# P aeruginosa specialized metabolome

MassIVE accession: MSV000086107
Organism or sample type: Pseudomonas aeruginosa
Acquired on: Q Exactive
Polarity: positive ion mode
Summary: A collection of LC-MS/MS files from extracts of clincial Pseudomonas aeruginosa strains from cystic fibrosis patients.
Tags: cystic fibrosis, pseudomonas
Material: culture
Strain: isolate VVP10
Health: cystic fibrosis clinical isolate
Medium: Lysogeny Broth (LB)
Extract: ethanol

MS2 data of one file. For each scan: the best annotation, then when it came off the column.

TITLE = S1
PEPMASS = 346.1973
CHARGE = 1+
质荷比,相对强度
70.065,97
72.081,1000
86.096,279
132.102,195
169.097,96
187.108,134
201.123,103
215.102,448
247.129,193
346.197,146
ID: Ion C15H28N3O6+, likely [M+H]+ of C15H27N3O6; structure open. Likely class: Polypeptides. Confidence 0.99. RT 225 s.
Candidates for C15H27N3O6 [M+H]+, with the chance of each: Val-Asp-Ile, CCC(C)C(NC(=O)C(CC(=O)O)NC(=O)C(N)C(C)C)C(=O)O (0.09); Val-Asp-Leu, CC(C)CC(NC(=O)C(CC(=O)O)NC(=O)C(N)C(C)C)C(=O)O (0.07); not listed (0.84)
Assigned peaks: 70.065 = C4H8N+; 72.081 = C4H10N+; 86.096 = C5H12N+; 132.102 = C6H14NO2+; 169.097 = C8H13N2O2+; 187.108 = C8H15N2O3+; 201.123 = C9H17N2O3+; 215.102 = C9H15N2O4+; 247.129 = C10H19N2O5+ (loss of C5H9NO); 346.197 = precursor

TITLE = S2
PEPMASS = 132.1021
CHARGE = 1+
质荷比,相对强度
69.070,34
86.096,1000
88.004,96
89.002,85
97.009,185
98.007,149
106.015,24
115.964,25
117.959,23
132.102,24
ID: Ion C6H14NO2+, likely [M+H]+ of C6H13NO2; structure open. Likely class: Carboxylic acids and derivatives. Confidence 1.00. RT 281 s.
Candidates for C6H13NO2 [M+H]+, with the chance of each: Leucine, CC(C)CC(N)C(=O)O (0.13); Isoleucine, CCC(C)C(N)C(=O)O (0.06); Norleucine, CCCCC(N)C(=O)O (0.04); not listed (0.77)
Assigned peaks: 86.096 = C5H12N+ (loss of CH2O2); 132.102 = precursor

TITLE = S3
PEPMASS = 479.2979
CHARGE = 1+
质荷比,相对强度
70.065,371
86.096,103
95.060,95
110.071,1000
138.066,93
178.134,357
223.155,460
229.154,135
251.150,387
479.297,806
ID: The ion is C23H39N6O5+. Likely class: Polypeptides. Confidence 1.00. RT 232 s.
Assigned peaks: 70.065 = C4H8N+; 86.096 = C5H12N+; 95.060 = C5H7N2+; 110.071 = C5H8N3+; 138.066 = C6H8N3O+; 178.134 = C10H16N3+; 223.155 = C11H19N4O+; 229.154 = C11H21N2O3+; 251.150 = C12H19N4O2+; 479.297 = precursor

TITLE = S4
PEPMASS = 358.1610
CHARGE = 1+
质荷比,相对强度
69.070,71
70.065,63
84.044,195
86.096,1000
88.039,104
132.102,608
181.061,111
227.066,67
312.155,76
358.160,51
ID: Ion C15H24N3O7+, likely [M+H]+ of C15H23N3O7; structure open. Confidence 0.92. RT 223 s.
Candidates for C15H23N3O7 [M+H]+, with the chance of each: CCC(C)C(NC(=O)C(CC(=O)O)NC(=O)C1CCC(=O)N1)C(=O)O (in silico) (0.14); not listed (0.86)
Assigned peaks: 69.070 = C5H9+; 70.065 = C4H8N+; 84.044 = C4H6NO+; 86.096 = C5H12N+; 88.039 = C3H6NO2+; 132.102 = C6H14NO2+; 181.061 = C8H9N2O3+; 227.066 = C9H11N2O5+; 312.155 = C14H22N3O5+ (loss of CH2O2); 358.160 = precursor

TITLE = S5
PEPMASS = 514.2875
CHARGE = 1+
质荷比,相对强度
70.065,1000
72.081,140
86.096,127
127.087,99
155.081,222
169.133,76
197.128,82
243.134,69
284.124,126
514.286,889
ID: Ion C23H40N5O8+, likely [M+H]+ of C23H39N5O8; structure open. Confidence 1.00. RT 223 s.
Candidates for C23H39N5O8 [M+H]+, with the chance of each: CC(C)CC(NC(=O)C(CCC(=O)O)NC(=O)CNC(=O)C1CCCN1C(=O)C(N)C(C)C)C(=O)O (in silico) (0.09); CCC(C)C(NC(=O)C(CCC(=O)O)NC(=O)CNC(=O)C1CCCN1C(=O)C(N)C(C)C)C(=O)O (in silico) (0.04); not listed (0.87)
Assigned peaks: 70.065 = C4H8N+; 72.081 = C4H10N+; 86.096 = C5H12N+; 127.087 = C6H11N2O+; 155.081 = C7H11N2O2+; 169.133 = C9H17N2O+; 197.128 = C10H17N2O2+; 243.134 = C11H19N2O4+; 284.124 = C12H18N3O5+; 514.286 = precursor

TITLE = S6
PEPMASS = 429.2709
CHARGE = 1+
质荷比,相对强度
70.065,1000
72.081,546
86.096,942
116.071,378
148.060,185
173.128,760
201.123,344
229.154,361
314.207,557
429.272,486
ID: Ion C20H37N4O6+, likely [M+H]+ of C20H36N4O6; structure open. Confidence 0.99. RT 237 s.
Assigned peaks: 70.065 = C4H8N+; 72.081 = C4H10N+; 86.096 = C5H12N+; 116.071 = C5H10NO2+; 148.060 = C5H10NO4+; 173.128 = C8H17N2O2+; 201.123 = C9H17N2O3+; 229.154 = C11H21N2O3+; 314.207 = C15H28N3O4+; 429.272 = precursor

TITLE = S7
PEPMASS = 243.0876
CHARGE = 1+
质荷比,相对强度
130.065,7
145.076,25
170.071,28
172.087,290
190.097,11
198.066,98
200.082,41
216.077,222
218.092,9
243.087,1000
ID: [M+H]+ of lumichrome (C12H10N4O2); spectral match. Cc1cc2nc3[nH]c(=O)[nH]c(=O)c3nc2cc1C. (Pteridines and derivatives). RT 272 s.
Assigned peaks: 130.065 = C9H8N+; 145.076 = C9H9N2+ (loss of C3H2N2O2); 170.071 = C10H8N3+ (loss of C2H3NO2); 172.087 = C10H10N3+ (loss of C2HNO2); 198.066 = C11H8N3O+ (loss of CH3NO); 200.082 = C11H10N3O+ (loss of HNCO); 216.077 = C11H10N3O2+ (loss of HCN); 243.087 = precursor

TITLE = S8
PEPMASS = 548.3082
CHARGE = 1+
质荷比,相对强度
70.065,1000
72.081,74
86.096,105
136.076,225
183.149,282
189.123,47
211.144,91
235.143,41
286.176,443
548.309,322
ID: The ion is C27H42N5O7+. Likely class: Polypeptides. Confidence 1.00. RT 238 s.
Assigned peaks: 70.065 = C4H8N+; 72.081 = C4H10N+; 86.096 = C5H12N+; 136.076 = C8H10NO+; 183.149 = C10H19N2O+; 189.123 = C8H17N2O3+; 211.144 = C11H19N2O2+; 235.143 = C13H19N2O2+; 286.176 = C13H24N3O4+; 548.309 = precursor

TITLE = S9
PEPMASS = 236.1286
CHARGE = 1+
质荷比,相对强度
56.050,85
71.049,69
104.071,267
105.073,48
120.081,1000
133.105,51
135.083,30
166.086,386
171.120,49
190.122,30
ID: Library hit: Phe-C4:0; C13H17NO3; [M+H]+; CCCC(=O)NC(Cc1ccccc1)C(=O)O. RT 303 s.
Assigned peaks: 71.049 = C4H7O+ (*C(=O)CCC); 120.081 = C8H10N+ phenylalanine immonium; 166.086 = C9H12NO2+ (*NC(Cc1ccccc1)C(=O)O); 190.122 = C12H16NO+ (loss of CH2O2)

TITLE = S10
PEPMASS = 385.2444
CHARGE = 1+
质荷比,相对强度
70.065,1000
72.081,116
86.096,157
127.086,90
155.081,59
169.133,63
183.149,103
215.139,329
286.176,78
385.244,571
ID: Ion C18H33N4O5+, likely [M+H]+ of C18H32N4O5; structure open. Confidence 0.83. RT 216 s.
Assigned peaks: 70.065 = C4H8N+; 72.081 = C4H10N+; 86.096 = C5H12N+; 127.086 = C6H11N2O+; 155.081 = C7H11N2O2+; 169.133 = C9H17N2O+; 183.149 = C10H19N2O+; 215.139 = C10H19N2O3+; 286.176 = C13H24N3O4+ (loss of C5H9NO); 385.244 = precursor

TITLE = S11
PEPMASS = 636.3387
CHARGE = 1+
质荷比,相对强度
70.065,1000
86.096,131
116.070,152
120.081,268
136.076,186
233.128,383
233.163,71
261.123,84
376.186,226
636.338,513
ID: Ion C34H46N5O7+, likely [M+H]+ of C34H45N5O7; structure open. Confidence 0.99. RT 268 s.
Candidates for C34H45N5O7 [M+H]+, with the chance of each: CCC(C)C(NC(=O)C(N)Cc1ccccc1)C(=O)N1CCCC1C(=O)NC(Cc1ccc(O)cc1)C(=O)N1CCCC1C(=O)O (in silico) (0.07); CC(C)CC(NC(=O)C(N)Cc1ccccc1)C(=O)N1CCCC1C(=O)NC(Cc1ccc(O)cc1)C(=O)N1CCCC1C(=O)O (in silico) (0.03); not listed (0.90)
Assigned peaks: 70.065 = C4H8N+; 86.096 = C5H12N+; 116.070 = C5H10NO2+; 120.081 = C8H10N+; 136.076 = C8H10NO+; 233.128 = C13H17N2O2+; 261.123 = C14H17N2O3+; 376.186 = C19H26N3O5+; 636.338 = precursor

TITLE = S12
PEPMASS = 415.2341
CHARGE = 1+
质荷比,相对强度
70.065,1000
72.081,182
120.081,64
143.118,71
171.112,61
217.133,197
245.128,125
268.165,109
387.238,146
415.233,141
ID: Ion C22H31N4O4+, likely [M+H]+ of C22H30N4O4; structure open. Likely class: Carboxylic acids and derivatives. Confidence 0.97. RT 270 s.
Candidates for C22H30N4O4 [M+H]+, with the chance of each: CC1NC(=O)C(C(C)C)NC(=O)C(Cc2ccccc2)NC(=O)C2CCCN2C1=O (in silico) (0.06); CC1NC(=O)C2CCCN2C(=O)C(Cc2ccccc2)NC(=O)C(C(C)C)NC1=O (in silico) (0.06); not listed (0.88)
Assigned peaks: 70.065 = C4H8N+; 72.081 = C4H10N+; 120.081 = C8H10N+; 143.118 = C7H15N2O+; 171.112 = C8H15N2O2+; 217.133 = C13H17N2O+; 245.128 = C14H17N2O2+; 268.165 = C13H22N3O3+; 387.238 = C21H31N4O3+ (loss of CO); 415.233 = precursor

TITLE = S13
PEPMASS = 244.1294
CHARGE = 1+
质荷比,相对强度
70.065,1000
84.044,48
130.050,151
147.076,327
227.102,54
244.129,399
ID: The ion is C10H18N3O4+. Likely class: Carboxylic acids and derivatives. Confidence 1.00. RT 237 s.
Assigned peaks: 70.065 = C4H8N+; 84.044 = C4H6NO+; 130.050 = C5H8NO3+; 147.076 = C5H11N2O3+ (loss of C5H7NO); 227.102 = C10H15N2O4+ (loss of NH3); 244.129 = precursor

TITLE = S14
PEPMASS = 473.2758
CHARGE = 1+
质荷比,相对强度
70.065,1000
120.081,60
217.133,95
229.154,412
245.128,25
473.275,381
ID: The ion is C25H37N4O5+. Likely class: Polypeptides. Confidence 0.94. RT 270 s.
Assigned peaks: 70.065 = C4H8N+; 120.081 = C8H10N+; 217.133 = C13H17N2O+; 229.154 = C11H21N2O3+; 473.275 = precursor

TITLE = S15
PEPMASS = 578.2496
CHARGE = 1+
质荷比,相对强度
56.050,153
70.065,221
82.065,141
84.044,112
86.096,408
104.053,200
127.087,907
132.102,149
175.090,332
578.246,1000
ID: Ion C23H40N5O10S+, likely [M+H]+ of C23H39N5O10S; structure open. Likely class: Carboxylic acids and derivatives. Confidence 0.98. RT 223 s.
Candidates for C23H39N5O10S [M+H]+, with the chance of each: CCC(C)C(NC(=O)C(CC(=O)O)NC(=O)C(CCC(=O)O)NC(=O)C(CCSC)NC(=O)C(C)N)C(=O)O (in silico) (0.10); not listed (0.90)
Assigned peaks: 56.050 = C3H6N+; 70.065 = C4H8N+; 82.065 = C5H8N+; 84.044 = C4H6NO+; 86.096 = C5H12N+; 104.053 = C4H10NS+; 127.087 = C6H11N2O+; 132.102 = C6H14NO2+; 175.090 = C7H15N2OS+; 578.246 = precursor

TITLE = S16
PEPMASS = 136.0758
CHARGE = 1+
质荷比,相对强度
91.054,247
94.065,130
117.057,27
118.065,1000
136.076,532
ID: The ion is C8H10NO+. Likely class: Organooxygen compounds. Confidence 1.00. RT 293 s.
Assigned peaks: 91.054 = C7H7+ (loss of CH3NO); 94.065 = C6H8N+ (loss of C2H2O); 118.065 = C8H8N+ (loss of H2O); 136.076 = precursor

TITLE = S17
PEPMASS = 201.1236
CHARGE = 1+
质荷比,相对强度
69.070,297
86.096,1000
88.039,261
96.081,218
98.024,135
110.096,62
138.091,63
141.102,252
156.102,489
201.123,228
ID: Ion formula probably C9H17N2O3+. Confidence 0.89. RT 252 s.
Assigned peaks: 69.070 = C5H9+; 86.096 = C5H12N+; 88.039 = C3H6NO2+; 96.081 = C6H10N+; 98.024 = C4H4NO2+; 110.096 = C7H12N+ (loss of C2H5NO3); 138.091 = C8H12NO+ (loss of CH5NO2); 141.102 = C7H13N2O+ (loss of C2H4O2); 156.102 = C8H14NO2+ (loss of CH3NO); 201.123 = precursor
